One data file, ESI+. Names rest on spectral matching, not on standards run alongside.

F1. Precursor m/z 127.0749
strong (>30%): 79.055 [C6H7+] 81.069 [C6H9+]
medium (5-30%): 41.038 [C3H5+] 43.017 [C2H3O+] 43.054 [C3H7+] 55.054 [C4H7+] 67.055
weak (<5%): 65.036 68.025 79.090 81.105
Result: The ion is C7H11O2+. It comes off at 5150 s.

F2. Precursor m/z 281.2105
strong (>30%): 43.054 [C3H7+] 57.070 [C4H9+] 71.085 [C5H11+] 81.069 [C6H9+]
medium (5-30%): 85.097 127.075 [C7H11O2+]
weak (<5%): 57.033 97.100 109.064 111.043 155.069
Result: The ion is C17H29O3+. It comes off at 5156 s.

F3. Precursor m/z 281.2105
strong (>30%): 43.054 [C3H7+] 57.070 [C4H9+] 71.086 [C5H11+] 81.070 [C6H9+] 109.065 [C7H9O+]
medium (5-30%): 41.039 [C3H5+] 85.102 [C6H13+] 127.067
weak (<5%): 81.103 99.080 [C6H11O+] 135.082 155.071 236.115 245.223
Result: The ion is C17H29O3+. It comes off at 5157 s.

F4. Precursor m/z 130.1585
strong (>30%): 41.039 [C3H5+] 57.069 [C4H9+]
medium (5-30%): 46.064
weak (<5%): 43.019
Result: The ion is C8H20N+. It comes off at 5161 s.

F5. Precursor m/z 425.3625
strong (>30%): 57.070 [C4H9+] 71.086 [C5H11+] 85.101 [C6H13+] 155.070 [C8H11O3+]
medium (5-30%): 43.054 81.070 [C6H9+] 109.064 [C7H9O+] 127.075 [C7H11O2+]
weak (<5%): 127.147 [C9H19+]
Result: Level 2: DINCH | C26H48O4 | [M+H]+ | CC(C)CCCCCCOC(=O)C1CCCCC1C(=O)OCCCCCCC(C)C. It comes off at 5168 s.

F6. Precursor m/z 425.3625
strong (>30%): 57.070 [C4H9+] 71.086 [C5H11+] 85.101 [C6H13+] 155.070 [C8H11O3+]
medium (5-30%): 81.070 [C6H9+] 109.065 [C7H9O+] 127.075 [C7H11O2+]
weak (<5%): 43.055 127.148 [C9H19+]
Result: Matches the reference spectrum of DINCH. Formula C26H48O4, ion [M+H]+, structure CC(C)CCCCCCOC(=O)C1CCCCC1C(=O)OCCCCCCC(C)C. It comes off at 5170 s.

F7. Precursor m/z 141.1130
strong (>30%): 42.035 [C2H4N+] 112.087 [C5H10N3+]
medium (5-30%): 44.048 [C2H6N+] 55.934 58.065 [C3H8N+] 71.061 [C3H7N2+] 85.075 [C4H9N2+] 98.065 141.112 [C6H13N4+ (precursor)]
weak (<5%): 71.078 87.904 108.958
Result: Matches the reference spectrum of Methenamine. Formula C6H12N4, ion [M+H]+, structure C1N2CN3CN1CN(C2)C3. It comes off at 5171 s.

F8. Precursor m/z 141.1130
strong (>30%): 42.034 [C2H4N+] 44.049 [C2H6N+] 85.074
medium (5-30%): 42.061 58.066 [C3H8N+] 69.039 71.060 [C3H7N2+] 71.075 83.057 112.076 112.087 [C5H10N3+] 141.116
weak (<5%): 85.107
Result: Methenamine, C6H12N4, [M+H]+, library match (level 2). SMILES C1N2CN3CN1CN(C2)C3. It comes off at 5172 s.

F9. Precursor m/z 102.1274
strong (>30%): 43.054 [C3H7+] 46.028 72.080 [C4H10N+] 74.103 84.044 102.128 [C6H16N+ (precursor)]
medium (5-30%): 84.082
weak (<5%): 84.070
Result: The ion is C6H16N+. It comes off at 5175 s.

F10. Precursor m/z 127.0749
strong (>30%): 81.069 [C6H9+]
medium (5-30%): 41.039 [C3H5+] 67.054 [C5H7+] 79.053 85.049
Result: Ion C7H11O2+, likely [M+H]+ of C7H10O2; structure open. It comes off at 5182 s.

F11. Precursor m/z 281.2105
strong (>30%): 43.055 [C3H7+] 57.070 [C4H9+] 71.085 [C5H11+] 81.069 [C6H9+]
medium (5-30%): 41.039 [C3H5+] 85.102 [C6H13+] 109.065 [C7H9O+] 127.075 [C7H11O2+] 189.142
weak (<5%): 81.111 235.049
Result: The ion is C17H29O3+. It comes off at 5188 s.

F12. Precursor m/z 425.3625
strong (>30%): 57.071 [C4H9+] 71.086 [C5H11+] 85.102 [C6H13+] 155.071 [C8H11O3+]
medium (5-30%): 43.055 81.070 [C6H9+] 109.065 [C7H9O+] 127.076 [C7H11O2+]
weak (<5%): 127.148 [C9H19+]
Result: Neutral formula C26H48O4 ([M+H]+); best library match DINCH, SMILES C(CCCCCC(C)C)OC(=O)C1CCCCC1C(=O)OCCCCCCC(C)C. It comes off at 5201 s.

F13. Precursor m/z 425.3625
strong (>30%): 57.071 [C4H9+] 71.086 [C5H11+] 85.102 [C6H13+] 155.071 [C8H11O3+]
medium (5-30%): 81.070 [C6H9+] 109.065 [C7H9O+] 127.076 [C7H11O2+]
weak (<5%): 43.055 127.148 [C9H19+]
Result: C26H48O4, seen as [M+H]+. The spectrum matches DINCH, CC(C)CCCCCCOC(=O)C1CCCCC1C(=O)OCCCCCCC(C)C (MSI level 2). It comes off at 5202 s.

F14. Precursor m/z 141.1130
strong (>30%): 42.034 [C2H4N+] 44.050 [C2H6N+] 58.066 [C3H8N+] 79.051 85.074 98.071 [C4H8N3+] 112.087 [C5H10N3+]
medium (5-30%): 71.060 [C3H7N2+] 72.041 115.051
weak (<5%): 42.064 72.059
Result: [M+H]+ of Methenamine (C6H12N4); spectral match. C1N2CN3CN1CN(C2)C3. It comes off at 5205 s.

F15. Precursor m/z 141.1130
strong (>30%): 42.034 [C2H4N+]
medium (5-30%): 44.050 [C2H6N+] 58.066 [C3H8N+] 71.060 [C3H7N2+] 85.076 [C4H9N2+] 112.086 [C5H10N3+]
weak (<5%): 96.925
Result: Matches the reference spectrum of Methenamine. Formula C6H12N4, ion [M+H]+, structure C1N2CN3CN1CN(C2)C3. It comes off at 5206 s.

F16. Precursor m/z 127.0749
strong (>30%): 53.039 [C4H5+] 81.070 [C6H9+]
medium (5-30%): 43.019 [C2H3O+] 57.071 [C4H9+] 67.042 79.053 [C6H7+] 84.067 85.050 99.078
weak (<5%): 57.085 65.040 79.078
Result: Ion C7H11O2+, likely [M+H]+ of C7H10O2; structure open. It comes off at 5213 s.

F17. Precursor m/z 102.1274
strong (>30%): 58.066 [C3H8N+] 60.081 [C3H10N+]
medium (5-30%): 72.081 [C4H10N+]
weak (<5%): 43.059 56.066
Result: The ion is C6H16N+. Likely class: Organonitrogen compounds. It comes off at 5216 s.

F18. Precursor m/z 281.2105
strong (>30%): 43.055 [C3H7+] 57.070 [C4H9+] 71.085 [C5H11+] 81.070 [C6H9+] 127.076 [C7H11O2+]
medium (5-30%): 85.101 [C6H13+] 109.064 [C7H9O+] 121.100
weak (<5%): 155.072 223.091
Result: The ion is C17H29O3+. It comes off at 5221 s.

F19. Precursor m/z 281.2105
strong (>30%): 43.054 [C3H7+] 57.070 [C4H9+] 71.086 [C5H11+] 81.070 [C6H9+] 85.101 [C6H13+] 127.075 [C7H11O2+]
medium (5-30%): 41.037 58.073 67.055 [C5H7+] 95.087 109.066 [C7H9O+]
weak (<5%): 101.058 155.071 [C8H11O3+]
Result: The ion is C17H29O3+. It comes off at 5222 s.

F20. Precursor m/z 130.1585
strong (>30%): 41.039 [C3H5+] 55.054 [C4H7+] 57.070 [C4H9+] 74.096 [C4H12N+]
medium (5-30%): 41.063
Result: The ion is C8H20N+. It comes off at 5228 s.

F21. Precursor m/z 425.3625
strong (>30%): 57.071 [C4H9+] 71.086 [C5H11+] 85.101 [C6H13+] 155.070 [C8H11O3+]
medium (5-30%): 43.054 81.070 [C6H9+] 109.065 [C7H9O+] 127.075 [C7H11O2+]
weak (<5%): 127.146
Result: Putatively DINCH (C26H48O4, [M+H]+): CC(C)CCCCCCOC(=O)C1CCCCC1C(=O)OCCCCCCC(C)C. It comes off at 5233 s.

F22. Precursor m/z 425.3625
strong (>30%): 57.070 [C4H9+] 71.086 [C5H11+] 85.101 [C6H13+] 155.070 [C8H11O3+]
medium (5-30%): 43.054 81.070 [C6H9+] 109.065 [C7H9O+] 127.075 [C7H11O2+]
weak (<5%): 127.149 [C9H19+]
Result: [M+H]+ of DINCH (C26H48O4); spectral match. CC(C)CCCCCCOC(=O)C1CCCCC1C(=O)OCCCCCCC(C)C. It comes off at 5234 s.

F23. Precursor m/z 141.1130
strong (>30%): 42.034 [C2H4N+] 44.050 [C2H6N+] 58.065 [C3H8N+] 85.074
medium (5-30%): 71.060 [C3H7N2+] 79.047 95.085 97.101 98.072 [C4H8N3+] 112.089 141.114 [C6H13N4+ (precursor)]
weak (<5%): 58.090 112.074
Result: [M+H]+ of Methenamine (C6H12N4); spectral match. C1N2CN3CN1CN(C2)C3. It comes off at 5237 s.

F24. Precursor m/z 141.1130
strong (>30%): 42.034 [C2H4N+] 112.086 [C5H10N3+]
medium (5-30%): 56.050 56.966 58.064 [C3H8N+] 71.057 85.075 [C4H9N2+] 141.112 [C6H13N4+ (precursor)]
weak (<5%): 42.063
Result: Level 3: C6H12N4 | [M+H]+ | Methenamine or isomer | C1N2CN3CN1CN(C2)C3. It comes off at 5238 s.

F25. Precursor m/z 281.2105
strong (>30%): 43.055 [C3H7+] 57.070 [C4H9+] 71.086 [C5H11+] 81.070 [C6H9+] 85.101 [C6H13+] 109.065 [C7H9O+]
medium (5-30%): 127.076 [C7H11O2+] 246.219
weak (<5%): 55.051 153.047
Result: The ion is C17H29O3+. It comes off at 5254 s.

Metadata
Organism: Homo sapiens
Acquired on: 6545 Q-TOF LC/MS
Run details: blank or medium control
Study: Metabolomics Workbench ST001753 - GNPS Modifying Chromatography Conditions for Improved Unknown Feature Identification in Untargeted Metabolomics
